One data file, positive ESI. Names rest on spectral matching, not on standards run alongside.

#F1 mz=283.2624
strong (>30%): 247.2418 [C18H31+ loss of 2 H2O] 177.1635 163.1480 149.1324 [C11H17+] 139.1117 [C9H15O+] 135.1168 [C10H15+] 121.1013 109.1014 [C8H13+] 107.0858 [C8H11+]
medium (5-30%): 265.2528 [C18H33O+ loss of H2O] 219.2107 205.1946 [C15H25+ loss of C3H10O2] 195.1743 [C13H23O+ loss of C5H12O] 191.1791 181.1581 [C12H21O+] 167.1428 [C11H19O+] 165.1642 [C12H21+] 153.1274 [C10H17O+] 151.1479 [C11H19+] 137.1325 [C10H17+] 129.0911 [C7H13O2+] 125.1325 [C9H17+] 125.0962 [C8H13O+] 123.1168 [C9H15+] 115.0757 [C6H11O2+] 111.1171 [C8H15+] 111.0806 [C7H11O+]
weak (<5%): 229.1950 209.1890 [C14H25O+ loss of C4H10O] 153.0544 143.1064 [C8H15O2+] 113.0961 101.0601
ID: Tentative: FA 18:1 (C18H34O2, [M+H]+). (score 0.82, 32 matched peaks). RT = 345 s

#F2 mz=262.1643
strong (>30%): 227.1275 [C12H19O4+ loss of H2O + NH3] 191.1064 [C12H15O2+ loss of H9NO3] 181.1221 [C11H17O2+ loss of CH7NO3] 163.1116 [C11H15O+ loss of CH9NO4]
medium (5-30%): 209.1169 [C12H17O3+ loss of 2 H2O + NH3] 173.0959 [C12H13O+ loss of H11NO4] 153.1272 [C10H17O+] 147.1165 [C11H15+] 145.1013 [C11H13+] 135.1168 [C10H15+] 111.0443 [C6H7O2+] 109.1015 [C8H13+]
weak (<5%): 149.0959 [C10H13O+] 131.0853 121.1012 119.0855 [C9H11+] 111.0805 [C7H11O+] 107.0857 [C8H11+]
ID: [M+NH4]+ of C12H20O5. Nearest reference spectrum 4-Oxododecanedioic acid, O=C(O)CCCCCCCC(=O)CCC(=O)O; the fit is partial, so an isomer is as likely. In shorthand, FA 12:2;O3. Belongs to Keto acids and derivatives. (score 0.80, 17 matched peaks). RT = 180 s

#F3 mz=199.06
strong (>30%): 140.0466 [C7H8O3+•]
medium (5-30%): 181.1220 181.0494 [C9H9O4+ loss of H2O] 163.1116 155.0701 [C8H11O3+ loss of CO2] 153.1273 139.1116 135.1167 123.0441 [C7H7O2+ loss of C2H4O3] 121.1013
weak (<5%): 199.0600 [C9H11O5+ (precursor)] 167.0340 [C8H7O4+ loss of CH4O] 145.1010 125.0964 125.0235 [C6H5O3+ loss of C3H6O2] 123.0806 119.0856 116.9662 111.1170 107.0858
ID: Level 3: C9H10O5 | [M+H]+ | Syringic acid or isomer | O=C(O)c1cc(OC)c(O)c(OC)c1. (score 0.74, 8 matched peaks). RT = 154 s

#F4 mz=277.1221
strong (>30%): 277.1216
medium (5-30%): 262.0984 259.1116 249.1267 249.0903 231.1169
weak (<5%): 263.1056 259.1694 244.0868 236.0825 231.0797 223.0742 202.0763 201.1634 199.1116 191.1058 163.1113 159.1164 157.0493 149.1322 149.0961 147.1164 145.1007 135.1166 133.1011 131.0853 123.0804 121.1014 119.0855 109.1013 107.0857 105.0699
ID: Unknown. RT = 198 s

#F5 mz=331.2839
strong (>30%): 313.2738 [C19H37O3+ loss of H2O] 123.1169 [C9H15+] 109.1014 [C8H13+]
medium (5-30%): 257.2470 [C16H33O2+ loss of C3H6O2] 239.2362 [C16H31O+ loss of C3H8O3] 137.1326 [C10H17+] 111.1170 [C8H15+] 103.0756
weak (<5%): 221.2260 [C16H29+] 179.1793 163.1479 151.1481 [C11H19+] 149.1324 135.1165 [C10H15+] 125.1326 [C9H17+] 121.1015 119.0859 117.0912
ID: [M+H]+ of C19H38O4. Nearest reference: MG 16:0; the fit is partial. Branching and the place of the chain on the backbone are not determined. Class: monoacylglycerol. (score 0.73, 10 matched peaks). RT = 389 s

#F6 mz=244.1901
strong (>30%): 226.1798 [C13H24NO2+ loss of H2O] 180.1744 [C12H22N+ loss of CH2O2 + H2O]
medium (5-30%): 208.1692 198.1850 [C12H24NO+ loss of CH2O2] 181.1582 [C12H21O+ loss of CH5NO2] 173.1322 [C13H17+ loss of H9NO3] 163.1479 [C12H19+ loss of CH7NO3] 121.1012 107.0857 [C8H11+]
weak (<5%): 227.1638 209.1522 190.1583 138.1275 124.1123 111.0807 [C7H11O+] 109.1013
ID: Putatively N-Undecanoylglycine (C13H25NO3, [M+H]+): CCCCCCCCCCC(=O)NCC(=O)O Branching and double-bond position are not determined by this spectrum. Compound class: Carboxylic acids and derivatives. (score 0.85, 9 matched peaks). RT = 223 s

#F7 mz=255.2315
strong (>30%): 219.2105 163.1479 149.1323 139.1116 [C9H15O+] 135.1168 [C10H15+] 125.0961 [C8H13O+] 123.1169 [C9H15+] 121.1013 111.0807 [C7H11O+] 109.1014 [C8H13+] 107.0858 [C8H11+]
medium (5-30%): 237.2205 195.1742 181.1585 [C12H21O+ loss of C4H10O] 177.1637 [C13H21+ loss of C3H10O2] 167.1428 [C11H19O+ loss of C5H12O] 153.1272 [C10H17O+] 137.1323 [C10H17+] 129.0909 [C7H13O2+] 127.1118 [C8H15O+] 125.1324 [C9H17+] 115.0755 [C6H11O2+] 111.1170 [C8H15+] 101.0602
weak (<5%): 237.1836 191.1791 151.1479 [C11H19+] 143.1065 [C8H15O2+] 113.0965 [C7H13O+] 111.0443
ID: Level 3: C16H30O2 | [M+H]+ | FA 16:1 or isomer. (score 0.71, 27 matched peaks). RT = 307 s

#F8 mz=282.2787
strong (>30%): 282.2787 [C18H36NO+ (precursor)] 265.2523 [C18H33O+ loss of NH3] 247.2414 [C18H31+ loss of H2O + NH3] 163.1479 149.1323 [C11H17+] 135.1167 [C10H15+] 128.1071 [C7H14NO+] 121.1012 114.0916 [C6H12NO+] 111.1171 [C8H15+] 111.0807 [C7H11O+] 109.1015 [C8H13+] 107.0858 [C8H11+] 100.0760 [C5H10NO+]
medium (5-30%): 240.2680 226.2167 [C14H28NO+ loss of C4H8] 209.1890 205.1947 195.1746 [C13H23O+ loss of C5H13N] 191.1790 184.1697 [C11H22NO+ loss of C7H14] 181.1589 [C12H21O+] 177.1633 170.1535 [C10H20NO+] 167.1426 [C11H19O+] 165.1633 [C12H21+] 156.1382 [C9H18NO+] 153.1272 [C10H17O+] 151.1484 [C11H19+] 142.1224 [C8H16NO+] 139.1115 [C9H15O+] 137.1323 [C10H17+] 125.1326 [C9H17+] 125.0962 [C8H13O+] 123.1170 [C9H15+]
weak (<5%): 198.1851 [C12H24NO+ loss of C6H12]
ID: Level 3: C18H35NO | [M+H]+ | FA 18:1 amide or isomer. Double-bond position and branching are not determined. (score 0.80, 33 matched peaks). RT = 392 s

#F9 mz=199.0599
strong (>30%): 140.0466 [C7H8O3+•]
medium (5-30%): 181.0492 [C9H9O4+ loss of H2O] 155.0701 [C8H11O3+ loss of CO2] 123.0441 [C7H7O2+ loss of C2H4O3] 111.1170
weak (<5%): 199.0598 [C9H11O5+ (precursor)] 181.0868 167.0336 [C8H7O4+ loss of CH4O] 135.0804 125.0232 [C6H5O3+ loss of C3H6O2] 100.0759
ID: Syringic acid, C9H10O5, [M+H]+, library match (level 2). SMILES O(C)c1cc(C(=O)O)cc(OC)c1O Regioisomers cannot be ruled out by MS2. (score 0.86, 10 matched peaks). RT = 82 s

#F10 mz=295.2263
strong (>30%): 295.2260 [C18H31O3+ (precursor)] 277.2155 [C18H29O2+ loss of H2O] 151.1116 [C10H15O+] 149.1324 [C11H17+] 147.1167 [C11H15+] 137.0959 [C9H13O+] 135.1166 [C10H15+] 133.1011 [C10H13+] 125.0961 121.1012 119.0857 [C9H11+] 111.0807 [C7H11O+] 109.1014 [C8H13+] 107.0858 [C8H11+]
medium (5-30%): 277.1800 259.2050 [C18H27O+ loss of 2 H2O] 249.2216 [C17H29O+ loss of CH2O2] 241.1951 [C18H25+ loss of 3 H2O] 231.2103 [C17H27+ loss of CH2O2 + H2O] 181.1221 [C11H17O2+] 179.1429 [C12H19O+] 177.1633 175.1480 [C13H19+] 173.1320 171.1161 165.1272 [C11H17O+] 163.1116 [C11H15O+] 161.1321 [C12H17+] 145.1010 [C11H13+] 139.1114 [C9H15O+] 135.0805 123.1168 [C9H15+] 123.0805 109.0651 107.0493 105.0701 [C8H9+]
ID: [M+H]+ of C18H30O3. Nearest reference: FA 18:3;O; the fit is partial. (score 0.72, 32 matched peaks). RT = 259 s

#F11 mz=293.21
strong (>30%): 293.2105 [C18H29O3+ (precursor)] 275.2000 [C18H27O2+ loss of H2O] 151.1116 [C10H15O+] 149.0959 [C10H13O+] 107.0857 [C8H11+]
medium (5-30%): 257.1895 [C18H25O+ loss of 2 H2O] 247.2053 [C17H27O+ loss of CH2O2] 239.1795 229.1947 223.1322 191.1431 [C13H19O+] 187.1117 179.1426 177.1273 [C12H17O+] 173.1322 [C13H17+] 165.1271 163.1113 [C11H15O+] 161.1324 [C12H17+] 159.1166 [C12H15+] 147.1168 [C11H15+] 145.1010 [C11H13+] 137.0961 135.1165 [C10H15+] 135.0804 [C9H11O+] 133.1010 [C10H13+] 131.0854 [C10H11+] 125.0961 123.0804 [C8H11O+] 121.1011 121.0651 [C8H9O+] 119.0856 [C9H11+] 117.0701 [C9H9+] 111.0808 109.1015 [C8H13+] 109.0648 [C7H9O+] 105.0700 [C8H9+]
ID: Formula C18H28O3, ion [M+H]+. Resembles 8-[3-oxo-2-[(E)-pent-2-enyl]cyclopenten-1-yl]octanoic acid (CCC=CCC1=C(CCCCCCCC(=O)O)CCC1=O) but not peak for peak; possibly an isomer. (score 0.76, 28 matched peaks). RT = 259 s

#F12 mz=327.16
strong (>30%): 163.0752 [C10H11O2+] 137.0596 [C8H9O2+ from *Cc1ccc(O)c(OC)c1] 133.0648 [C9H9O+]
medium (5-30%): 295.1325 [C19H19O3+ loss of CH4O] 263.1064 [C18H15O2+ loss of C2H8O2] 151.0752 [C9H11O2+] 145.0647 [C10H9O+] 135.0803 [C9H11O+] 131.0492 [C9H7O+] 121.0649 [C8H9O+] 103.0546 [C8H7+]
weak (<5%): 235.1115 [C17H15O+ loss of C3H8O3] 203.1064 [C13H15O2+] 189.0907 [C12H13O2+] 187.0751 [C12H11O2+] 177.0906 [C11H13O2+] 175.0751 [C11H11O2+] 171.0801 [C12H11O+] 157.0647 [C11H9O+] 149.0595 [C9H9O2+] 133.0858 125.0961 123.0806 [C8H11O+] 109.0650 [C7H9O+] 107.0493 [C7H7O+ hydroxybenzyl] 105.0702 [C8H9+]
ID: Putatively Secoisolariciresinol (C20H26O6, [M+H-2H2O]+): COc1cc(CC(CO)C(CO)Cc2ccc(O)c(OC)c2)ccc1O. Compound class: Lignans, neolignans and related compounds / Dibenzylbutane lignans. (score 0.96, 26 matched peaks). RT = 162 s

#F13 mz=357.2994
strong (>30%): 339.2888 [C21H39O3+ loss of H2O] 265.2520 [C18H33O+ loss of C3H8O3] 247.2417 [C18H31+] 149.1324 [C11H17+] 135.1167 [C10H15+] 121.1012 109.1014 [C8H13+] 107.0857 [C8H11+]
medium (5-30%): 297.2979 191.1790 [C14H23+] 177.1634 [C13H21+] 165.1635 [C12H21+] 163.1480 [C12H19+] 158.9960 153.1271 [C10H17O+] 151.1478 [C11H19+] 139.1115 [C9H15O+] 137.1323 [C10H17+] 125.1325 [C9H17+] 125.0961 [C8H13O+] 123.1168 [C9H15+] 111.1169 [C8H15+] 111.0806 [C7H11O+]
weak (<5%): 296.2951 209.1895 [C14H25O+] 205.1946 181.1586 [C12H21O+] 179.1792 169.1580 167.1431 [C11H19O+] 129.0910 [C7H13O2+] 113.0963
ID: Tentative: MG 18:1 (C21H40O4, [M+H]+). Double-bond position and branching are not determined. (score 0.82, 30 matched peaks). RT = 393 s

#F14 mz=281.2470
strong (>30%): 263.2363 [C18H31O+ loss of H2O] 245.2260 [C18H29+ loss of 2 H2O] 221.2262 [C16H29+ loss of C2H4O2] 175.1479 161.1323 149.1323 [C11H17+] 147.1166 [C11H15+] 135.1167 [C10H15+] 133.1011 [C10H13+] 123.1169 [C9H15+] 121.1012 119.0856 [C9H11+] 111.1170 [C8H15+] 109.1014 [C8H13+] 107.0857 [C8H11+] 105.0701 [C8H9+]
medium (5-30%): 219.2109 [C16H27+ loss of C2H6O2] 203.1787 193.1581 [C13H21O+ loss of C5H12O] 189.1635 179.1429 [C12H19O+] 165.1636 [C12H21+] 165.1271 [C11H17O+] 163.1480 [C12H19+] 153.1270 [C10H17O+] 151.1484 [C11H19+] 151.1117 [C10H15O+] 151.0278 150.0266 149.0234 139.1118 [C9H15O+] 137.1324 [C10H17+] 137.0961 [C9H13O+] 125.1326 [C9H17+] 123.0805 111.0806 [C7H11O+]
ID: C18H32O2, [M+H]+: FA 18:2 or an isomer (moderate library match). The chain is known only by its carbons and double bonds. Belongs to fatty acid. RT = 338 s

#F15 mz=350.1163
strong (>30%): 106.0654 [C7H8N+ from *C(N)c1ccccc1]
medium (5-30%): 192.0475 [C10H10NOS+] 174.0547 [C10H8NO2+] 164.0526 [C9H10NS+] 160.0424 [C6H10NO2S+] 114.0009 [C4H4NOS+]
weak (<5%): 211.0710 [C9H11N2O4+] 165.0653 [C8H9N2O2+] 146.0598 [C9H8NO+] 118.0652 [C8H8N+] 114.0374 [C5H8NS+]
ID: Ampicillin, C16H19N3O4S, [M+H]+, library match (level 2). SMILES CC1(C)SC2C(NC(=O)C(N)c3ccccc3)C(=O)N2C1C(=O)O A positional isomer or stereoisomer could give the same spectrum. Compound class: Organoheterocyclic compounds > Lactams. RT = 82 s

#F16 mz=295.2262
strong (>30%): 277.2157 [C18H29O2+ loss of H2O] 165.1274 [C11H17O+] 163.1116 [C11H15O+] 151.1117 [C10H15O+] 147.1166 [C11H15+] 135.1167 [C10H15+] 133.1011 [C10H13+] 125.0960 121.1013 111.0806 [C7H11O+] 109.1014 [C8H13+] 107.0858 [C8H11+]
medium (5-30%): 295.2260 [C18H31O3+ (precursor)] 259.2048 [C18H27O+ loss of 2 H2O] 249.2212 [C17H29O+ loss of CH2O2] 241.1943 [C18H25+ loss of 3 H2O] 231.2108 [C17H27+ loss of CH2O2 + H2O] 221.1531 [C14H21O2+ loss of C4H10O] 185.1328 179.1430 [C12H19O+] 175.1479 [C13H19+] 171.1166 163.1479 [C12H19+] 161.1323 [C12H17+] 157.1010 149.1322 [C11H17+] 145.1011 [C11H13+] 139.1116 [C9H15O+] 137.0959 [C9H13O+] 131.0852 [C10H11+] 123.1170 [C9H15+] 123.0807 119.0856 [C9H11+] 117.0702 113.0963 105.0700 [C8H9+]
ID: Tentative: FA 18:3;O (C18H30O3, [M+H]+). Only the carbons, unsaturation and extra oxygens of the chain are known. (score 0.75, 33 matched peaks). RT = 228 s

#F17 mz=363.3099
strong (>30%): 195.1225 [C8H19O5+] 133.0859
medium (5-30%): 177.1119 151.0962 [C6H15O4+] 149.0230 111.1170 107.0706
ID: Neutral formula C20H42O5 ([M+H]+); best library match 3,6,9,12-Tetraoxatetracosan-1-ol, SMILES C(CCCCCCCCC)CCOCCOCCOCCOCCO. Chain isomers are possible. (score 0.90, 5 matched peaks). RT = 343 s

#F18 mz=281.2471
strong (>30%): 245.2260 [C18H29+ loss of 2 H2O] 219.1741 175.1479 161.1323 151.1116 [C10H15O+] 149.1323 [C11H17+] 147.1166 [C11H15+] 137.1323 [C10H17+] 137.0959 [C9H13O+] 135.1167 [C10H15+] 133.1011 [C10H13+] 123.1169 [C9H15+] 121.1013 119.0857 [C9H11+] 111.1171 [C8H15+] 109.1014 [C8H13+] 107.0858 [C8H11+] 105.0701 [C8H9+]
medium (5-30%): 263.2364 [C18H31O+ loss of H2O] 221.2257 [C16H29+ loss of C2H4O2] 193.1586 [C13H21O+ loss of C5H12O] 189.1636 179.1790 [C13H23+] 179.1429 [C12H19O+] 167.1431 [C11H19O+] 165.1636 [C12H21+] 165.1271 [C11H17O+] 163.1479 [C12H19+] 155.1430 151.1479 [C11H19+] 139.1115 [C9H15O+] 127.0754 125.1325 [C9H17+] 125.0960 [C8H13O+] 123.0805 111.0806 [C7H11O+]
ID: Level 3: C18H32O2 | [M+H]+ | FA 18:2 or isomer. Compound class: fatty acid. RT = 297 s

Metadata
Listed for the study as a whole: Homo sapiens, Felis catus
Acquired on: qExactive
Preparation in this study: Swabs extracted 2 h in 70% methanol, dried, redissolved in methanol; Vanquish UHPLC C18 Kinetex column, water/acetonitrile with 0.1% formic acid gradient, QExactive positive mode data-dependent MS/MS.
Extract: 70% methanol swab extract
Method: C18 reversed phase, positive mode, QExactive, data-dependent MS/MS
Study: Fermentation Festival Samples GNPS
Keywords: Fermentation
